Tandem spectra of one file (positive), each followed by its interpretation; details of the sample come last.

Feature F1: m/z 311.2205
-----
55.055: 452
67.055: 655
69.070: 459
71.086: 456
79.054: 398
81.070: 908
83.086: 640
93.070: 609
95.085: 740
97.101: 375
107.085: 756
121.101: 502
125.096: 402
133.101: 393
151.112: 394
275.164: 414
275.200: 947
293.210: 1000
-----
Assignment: Ion formula C18H31O4+; adduct and structure open. Observed at 4.3 min.
Annotated peaks: 55.055 C4H7+; 67.055 C5H7+; 69.070 C5H9+; 71.086 C5H11+; 79.054 C6H7+; 81.070 C6H9+; 83.086 C6H11+; 93.070 C7H9+; 95.085 C7H11+; 97.101 C7H13+; 107.085 C8H11+; 125.096 C8H13O+; 151.112 C10H15O+; 275.200 C18H27O2+; 293.210 C18H29O3+

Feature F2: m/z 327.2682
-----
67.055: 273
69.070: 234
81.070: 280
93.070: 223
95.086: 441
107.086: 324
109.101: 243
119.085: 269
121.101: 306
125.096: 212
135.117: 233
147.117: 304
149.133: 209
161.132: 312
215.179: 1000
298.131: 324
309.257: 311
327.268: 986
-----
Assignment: Ion formula C23H35O+; adduct and structure open. Observed at 4.4 min.
Annotated peaks: 67.055 C5H7+; 69.070 C5H9+; 81.070 C6H9+; 93.070 C7H9+; 95.086 C7H11+; 107.086 C8H11+; 109.101 C8H13+; 119.085 C9H11+; 125.096 C8H13O+; 135.117 C10H15+; 147.117 C11H15+; 149.133 C11H17+; 161.132 C12H17+; 215.179 C16H23+; 309.257 C23H33+; 327.268 C23H35O+ (precursor)

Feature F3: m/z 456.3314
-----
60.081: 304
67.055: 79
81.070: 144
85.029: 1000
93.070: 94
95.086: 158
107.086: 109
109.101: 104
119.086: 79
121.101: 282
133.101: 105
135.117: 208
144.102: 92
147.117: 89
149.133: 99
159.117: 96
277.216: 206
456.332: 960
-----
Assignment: Level 3: CAR 18:2;O2 | C25H45NO6 | [M+H]+. Only the carbons, unsaturation and extra oxygens of the chain are known. Observed at 4.5 min.
Annotated peaks: 60.081 C3H10N+; 67.055 C5H7+; 81.070 C6H9+; 85.029 C4H5O2+; 93.070 C7H9+; 95.086 C7H11+; 107.086 C8H11+; 109.101 C8H13+; 119.086 C9H11+; 135.117 C10H15+; 144.102 C7H14NO2+; 147.117 C11H15+; 149.133 C11H17+; 159.117 C12H15+; 277.216 C18H29O2+; 456.332 C25H46NO6+ (precursor)

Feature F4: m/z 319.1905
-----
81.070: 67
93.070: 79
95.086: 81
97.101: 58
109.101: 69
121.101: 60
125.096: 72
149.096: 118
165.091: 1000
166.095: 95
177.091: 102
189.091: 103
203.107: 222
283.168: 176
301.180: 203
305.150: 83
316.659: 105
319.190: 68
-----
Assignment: Ion formula C19H27O4+; adduct and structure open. Observed at 4.3 min.
Annotated peaks: 81.070 C6H9+; 93.070 C7H9+; 95.086 C7H11+; 97.101 C7H13+; 109.101 C8H13+; 125.096 C8H13O+; 149.096 C10H13O+; 165.091 C10H13O2+; 177.091 C11H13O2+; 189.091 C12H13O2+; 203.107 C13H15O2+; 283.168 C19H23O2+; 301.180 C19H25O3+; 319.190 C19H27O4+ (precursor)

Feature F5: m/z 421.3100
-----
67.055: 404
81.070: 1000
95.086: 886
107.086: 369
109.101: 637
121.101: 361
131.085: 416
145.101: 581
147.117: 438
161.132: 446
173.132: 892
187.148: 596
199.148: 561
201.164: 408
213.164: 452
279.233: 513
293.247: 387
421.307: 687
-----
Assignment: Best ion formula, uncertain: C29H41O2+. Observed at 4.3 min.
Annotated peaks: 67.055 C5H7+; 81.070 C6H9+; 95.086 C7H11+; 107.086 C8H11+; 109.101 C8H13+; 131.085 C10H11+; 145.101 C11H13+; 147.117 C11H15+; 161.132 C12H17+; 173.132 C13H17+; 187.148 C14H19+; 199.148 C15H19+; 201.164 C15H21+; 213.164 C16H21+; 279.233 C18H31O2+; 293.247 C19H33O2+; 421.307 C29H41O2+ (precursor)

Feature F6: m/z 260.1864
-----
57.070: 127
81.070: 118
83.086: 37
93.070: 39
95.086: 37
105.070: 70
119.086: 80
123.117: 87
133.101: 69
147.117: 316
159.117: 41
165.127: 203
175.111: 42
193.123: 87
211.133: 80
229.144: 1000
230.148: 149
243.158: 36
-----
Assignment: Likely formula C13H22O4 ([M+NH4]+, ion C13H26NO4+). Observed at 4.4 min.
Annotated peaks: 57.070 C4H9+; 81.070 C6H9+; 105.070 C8H9+; 119.086 C9H11+; 123.117 C9H15+; 147.117 C11H15+; 159.117 C12H15+; 165.127 C11H17O+; 175.111 C12H15O+; 193.123 C12H17O2+; 211.133 C12H19O3+; 229.144 C12H21O4+

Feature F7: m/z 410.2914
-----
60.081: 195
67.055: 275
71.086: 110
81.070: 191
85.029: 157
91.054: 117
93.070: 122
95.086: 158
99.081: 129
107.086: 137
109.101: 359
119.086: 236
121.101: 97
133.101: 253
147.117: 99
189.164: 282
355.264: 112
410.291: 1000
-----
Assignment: [M+H]+ of CAR 16:3;O, C23H39NO5 (rule-based lipid annotation). Only the carbons, unsaturation and extra oxygens of the chain are known. Observed at 4.5 min.
Annotated peaks: 60.081 C3H10N+; 67.055 C5H7+; 71.086 C5H11+; 81.070 C6H9+; 85.029 C4H5O2+; 91.054 C7H7+; 93.070 C7H9+; 95.086 C7H11+; 99.081 C6H11O+; 107.086 C8H11+; 109.101 C8H13+; 119.086 C9H11+; 147.117 C11H15+; 189.164 C14H21+; 410.291 C23H40NO5+ (precursor)

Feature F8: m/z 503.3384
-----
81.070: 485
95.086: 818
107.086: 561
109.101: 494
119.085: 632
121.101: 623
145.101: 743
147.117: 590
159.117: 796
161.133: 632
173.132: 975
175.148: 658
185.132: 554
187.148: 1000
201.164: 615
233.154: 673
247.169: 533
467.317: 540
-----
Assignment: Formula C30H46O6, ion [M+H]+. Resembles ilexgeninA (C1CC2(C(=O)O)CCC(C)C(C)(O)C2C2=CCC3C4(C)CCC(O)C(C)(C(=O)O)C4CCC3(C)C12C) but not peak for peak; possibly an isomer. Compound class: Lipids and lipid-like molecules > Prenol lipids. Observed at 4.3 min.
Annotated peaks: 81.070 C6H9+; 95.086 C7H11+; 107.086 C8H11+; 109.101 C8H13+; 119.085 C9H11+; 145.101 C11H13+; 147.117 C11H15+; 159.117 C12H15+; 161.133 C12H17+; 173.132 C13H17+; 175.148 C13H19+; 185.132 C14H17+; 187.148 C14H19+; 201.164 C15H21+; 247.169 C16H23O2+; 467.317 C30H43O4+

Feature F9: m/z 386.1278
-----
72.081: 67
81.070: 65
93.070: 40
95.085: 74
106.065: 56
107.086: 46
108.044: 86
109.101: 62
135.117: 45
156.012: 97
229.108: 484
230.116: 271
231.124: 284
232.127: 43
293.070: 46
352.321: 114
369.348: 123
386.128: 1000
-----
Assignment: Likely formula C18H19N5O3S ([M+H]+, ion C18H20N5O3S+). Observed at 4.5 min.
Annotated peaks: 72.081 C4H10N+; 81.070 C6H9+; 93.070 C7H9+; 95.085 C7H11+; 106.065 C7H8N+; 107.086 C8H11+; 108.044 C6H6NO+; 109.101 C8H13+; 135.117 C10H15+; 156.012 C6H6NO2S+; 229.108 C12H13N4O+; 230.116 C12H14N4O+•; 231.124 C12H15N4O+; 293.070 C12H13N4O3S+; 386.128 C18H20N5O3S+ (precursor)

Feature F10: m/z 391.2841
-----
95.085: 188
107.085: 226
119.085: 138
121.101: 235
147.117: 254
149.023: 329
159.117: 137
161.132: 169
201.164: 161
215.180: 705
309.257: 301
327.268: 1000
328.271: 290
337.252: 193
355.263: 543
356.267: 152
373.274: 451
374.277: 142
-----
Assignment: [M+H]+, C24H38O4, OC(=O)CCC(C)C1CCC2C3CCC4CC(O)CCC4(C)C3CC(=O)C12C, 12-Ketolithocholic acid [level 2]. Belongs to Lipids and lipid-like molecules > Steroids and steroid derivatives. Observed at 4.4 min.
Annotated peaks: 95.085 C7H11+; 107.085 C8H11+; 119.085 C9H11+; 147.117 C11H15+; 159.117 C12H15+; 161.132 C12H17+; 201.164 C15H21+; 215.180 C16H23+; 309.257 C23H33+; 327.268 C23H35O+; 337.252 C24H33O+; 355.263 C24H35O2+; 373.274 C24H37O3+

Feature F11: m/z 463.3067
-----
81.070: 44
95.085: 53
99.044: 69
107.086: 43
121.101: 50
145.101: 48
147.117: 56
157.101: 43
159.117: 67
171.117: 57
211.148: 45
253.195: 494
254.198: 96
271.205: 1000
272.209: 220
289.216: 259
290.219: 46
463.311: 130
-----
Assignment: Likely formula C27H42O6 ([M+H]+, ion C27H43O6+). Observed at 4.4 min.
Annotated peaks: 81.070 C6H9+; 95.085 C7H11+; 99.044 C5H7O2+; 107.086 C8H11+; 145.101 C11H13+; 147.117 C11H15+; 157.101 C12H13+; 159.117 C12H15+; 171.117 C13H15+; 211.148 C16H19+; 253.195 C19H25+; 271.205 C19H27O+; 289.216 C19H29O2+; 463.311 C27H43O6+ (precursor)

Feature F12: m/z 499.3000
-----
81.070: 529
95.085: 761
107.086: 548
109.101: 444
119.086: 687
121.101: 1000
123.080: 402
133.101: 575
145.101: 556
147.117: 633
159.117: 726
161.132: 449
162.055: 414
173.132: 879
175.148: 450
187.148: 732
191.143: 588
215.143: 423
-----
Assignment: Ion formula C30H43O6+; adduct and structure open. Class: Prenol lipids. Observed at 4.3 min.
Annotated peaks: 81.070 C6H9+; 95.085 C7H11+; 107.086 C8H11+; 109.101 C8H13+; 119.086 C9H11+; 123.080 C8H11O+; 145.101 C11H13+; 147.117 C11H15+; 159.117 C12H15+; 161.132 C12H17+; 173.132 C13H17+; 175.148 C13H19+; 187.148 C14H19+; 191.143 C13H19O+; 215.143 C15H19O+

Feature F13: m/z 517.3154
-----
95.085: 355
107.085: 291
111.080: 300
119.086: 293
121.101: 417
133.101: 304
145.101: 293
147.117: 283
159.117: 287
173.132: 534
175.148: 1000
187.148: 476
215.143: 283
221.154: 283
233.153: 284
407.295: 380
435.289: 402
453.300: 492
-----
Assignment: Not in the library, but it fragments like ilexgeninA (CC1CCC2(C(=O)O)CCC3(C)C(=CCC4C5(C)CCC(O)C(C)(C(=O)O)C5CCC43C)C2C1(C)O) offset by +13.9793 = +O -H2. Likely C30H44O7, observed as [M+H]+. Reads as CH2 oxidized to a carbonyl. The link is tentative. Observed at 4.3 min.
Annotated peaks: 95.085 C7H11+; 107.085 C8H11+; 119.086 C9H11+; 145.101 C11H13+; 147.117 C11H15+; 159.117 C12H15+; 173.132 C13H17+; 175.148 C13H19+; 187.148 C14H19+; 215.143 C15H19O+; 221.154 C14H21O2+; 233.153 C15H21O2+; 407.295 C28H39O2+; 435.289 C29H39O3+; 453.300 C29H41O4+

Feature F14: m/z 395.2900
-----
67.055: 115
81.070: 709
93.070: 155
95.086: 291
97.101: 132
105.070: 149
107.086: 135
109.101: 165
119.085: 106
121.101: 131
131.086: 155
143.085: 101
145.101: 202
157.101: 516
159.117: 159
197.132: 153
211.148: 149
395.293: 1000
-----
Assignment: C22H39N2O4+ fits the precursor and fragments; [M+H]+ of C22H38N2O4. Structure not assigned. Observed at 4.3 min.
Annotated peaks: 67.055 C5H7+; 81.070 C6H9+; 93.070 C7H9+; 95.086 C7H11+; 97.101 C7H13+; 105.070 C8H9+; 107.086 C8H11+; 109.101 C8H13+; 119.085 C9H11+; 131.086 C10H11+; 143.085 C11H11+; 145.101 C11H13+; 157.101 C12H13+; 159.117 C12H15+; 197.132 C15H17+; 211.148 C16H19+; 395.293 C22H39N2O4+ (precursor)

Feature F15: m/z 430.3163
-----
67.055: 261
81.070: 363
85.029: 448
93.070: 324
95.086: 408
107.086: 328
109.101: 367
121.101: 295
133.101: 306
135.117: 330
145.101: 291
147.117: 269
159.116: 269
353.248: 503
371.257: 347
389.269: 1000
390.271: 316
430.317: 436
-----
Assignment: acylcarnitine; CAR 16:1;O2; C23H43NO6; [M+H]+. The places of the oxygens and of any double bond are not determined. Observed at 4.3 min.
Annotated peaks: 67.055 C5H7+; 81.070 C6H9+; 85.029 C4H5O2+; 93.070 C7H9+; 95.086 C7H11+; 107.086 C8H11+; 109.101 C8H13+; 135.117 C10H15+; 145.101 C11H13+; 147.117 C11H15+; 159.116 C12H15+; 430.317 C23H44NO6+ (precursor)

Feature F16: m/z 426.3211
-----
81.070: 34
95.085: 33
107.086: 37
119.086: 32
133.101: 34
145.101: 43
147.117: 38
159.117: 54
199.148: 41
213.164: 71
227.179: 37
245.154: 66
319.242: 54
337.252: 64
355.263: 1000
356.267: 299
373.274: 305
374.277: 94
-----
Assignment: Neutral formula C24H40O5 ([M+NH4]+); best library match cholic acid, SMILES CC(CCC(=O)O)C1CCC2C3C(O)CC4CC(O)CCC4(C)C3CC(O)C12C. Belongs to Lipids and lipid-like molecules / Steroids and steroid derivatives. Observed at 4.3 min.
Annotated peaks: 81.070 C6H9+; 95.085 C7H11+; 107.086 C8H11+; 119.086 C9H11+; 145.101 C11H13+; 147.117 C11H15+; 159.117 C12H15+; 199.148 C15H19+; 213.164 C16H21+; 227.179 C17H23+; 337.252 C24H33O+; 355.263 C24H35O2+; 373.274 C24H37O3+

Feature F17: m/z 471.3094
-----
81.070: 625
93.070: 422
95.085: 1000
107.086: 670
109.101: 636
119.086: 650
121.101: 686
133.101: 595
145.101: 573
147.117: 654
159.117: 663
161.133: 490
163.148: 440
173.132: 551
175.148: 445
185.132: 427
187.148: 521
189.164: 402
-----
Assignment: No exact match. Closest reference: a known compound, CC1(C(=O)O)CCC2(C)CCC3(C)C(=C2C1)CC(=O)C1C2(C)CCC(=O)C(C)(C)C2CCC13C ([M+H]+ 469.3312), shifted by +1.9793 (+O -CH2). Formula C29H42O5, [M+H]+. The formula is firmer than the structure. Observed at 4.3 min.
Annotated peaks: 81.070 C6H9+; 93.070 C7H9+; 95.085 C7H11+; 107.086 C8H11+; 109.101 C8H13+; 119.086 C9H11+; 145.101 C11H13+; 147.117 C11H15+; 159.117 C12H15+; 161.133 C12H17+; 163.148 C12H19+; 173.132 C13H17+; 175.148 C13H19+; 187.148 C14H19+; 189.164 C14H21+

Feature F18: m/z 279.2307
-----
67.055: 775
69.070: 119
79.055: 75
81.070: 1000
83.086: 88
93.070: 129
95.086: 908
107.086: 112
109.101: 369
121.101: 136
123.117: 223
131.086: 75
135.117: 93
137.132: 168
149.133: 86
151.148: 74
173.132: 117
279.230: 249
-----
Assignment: Ion formula C18H31O2+; adduct and structure open. Class: Fatty Acyls. Observed at 4.4 min.
Annotated peaks: 67.055 C5H7+; 69.070 C5H9+; 79.055 C6H7+; 81.070 C6H9+; 83.086 C6H11+; 93.070 C7H9+; 95.086 C7H11+; 107.086 C8H11+; 109.101 C8H13+; 123.117 C9H15+; 131.086 C10H11+; 135.117 C10H15+; 137.132 C10H17+; 149.133 C11H17+; 151.148 C11H19+; 279.230 C18H31O2+ (precursor)

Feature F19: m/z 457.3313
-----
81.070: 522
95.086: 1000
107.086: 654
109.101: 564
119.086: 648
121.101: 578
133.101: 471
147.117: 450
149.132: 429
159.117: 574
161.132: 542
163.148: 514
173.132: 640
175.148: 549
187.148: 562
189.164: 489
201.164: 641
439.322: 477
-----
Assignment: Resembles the [M+H-H2O]+ spectrum of Asiatic Acid (CC1CCC2(C(=O)O)CCC3(C)C(=CCC4C5(C)CC(O)C(O)C(C)(CO)C5CCC43C)C2C1C, m/z 471.3469); the precursor differs by -CH2. Ion formula C29H45O4+. The formula is firmer than the structure. Observed at 4.4 min.
Annotated peaks: 81.070 C6H9+; 95.086 C7H11+; 107.086 C8H11+; 109.101 C8H13+; 119.086 C9H11+; 147.117 C11H15+; 149.132 C11H17+; 159.117 C12H15+; 161.132 C12H17+; 163.148 C12H19+; 173.132 C13H17+; 175.148 C13H19+; 187.148 C14H19+; 189.164 C14H21+; 201.164 C15H21+; 439.322 C29H43O3+

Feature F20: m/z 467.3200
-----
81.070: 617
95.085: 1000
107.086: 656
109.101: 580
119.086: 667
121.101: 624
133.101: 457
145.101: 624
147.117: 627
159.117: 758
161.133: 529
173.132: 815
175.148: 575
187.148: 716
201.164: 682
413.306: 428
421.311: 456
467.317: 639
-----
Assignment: Ion formula C30H43O4+; adduct and structure open. Class: Prenol lipids. Observed at 4.4 min.
Annotated peaks: 81.070 C6H9+; 95.085 C7H11+; 107.086 C8H11+; 109.101 C8H13+; 119.086 C9H11+; 145.101 C11H13+; 147.117 C11H15+; 159.117 C12H15+; 161.133 C12H17+; 173.132 C13H17+; 175.148 C13H19+; 187.148 C14H19+; 201.164 C15H21+; 413.306 C27H41O3+; 421.311 C29H41O2+; 467.317 C30H43O4+ (precursor)

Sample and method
Source: Mus musculus
Instrument: Q Exactive
Preparation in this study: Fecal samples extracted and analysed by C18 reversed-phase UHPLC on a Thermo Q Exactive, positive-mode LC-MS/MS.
Sample metadata: time: before sleep disruption; medium: regular chow diet; treatment: sleep disruption; method: C18 RP UHPLC, Q Exactive, positive mode; strain: C57BL/6N; material: feces; latitude and longitude as deposited: 42.06 N, 87.67 W
Study: ONR MouseStudy
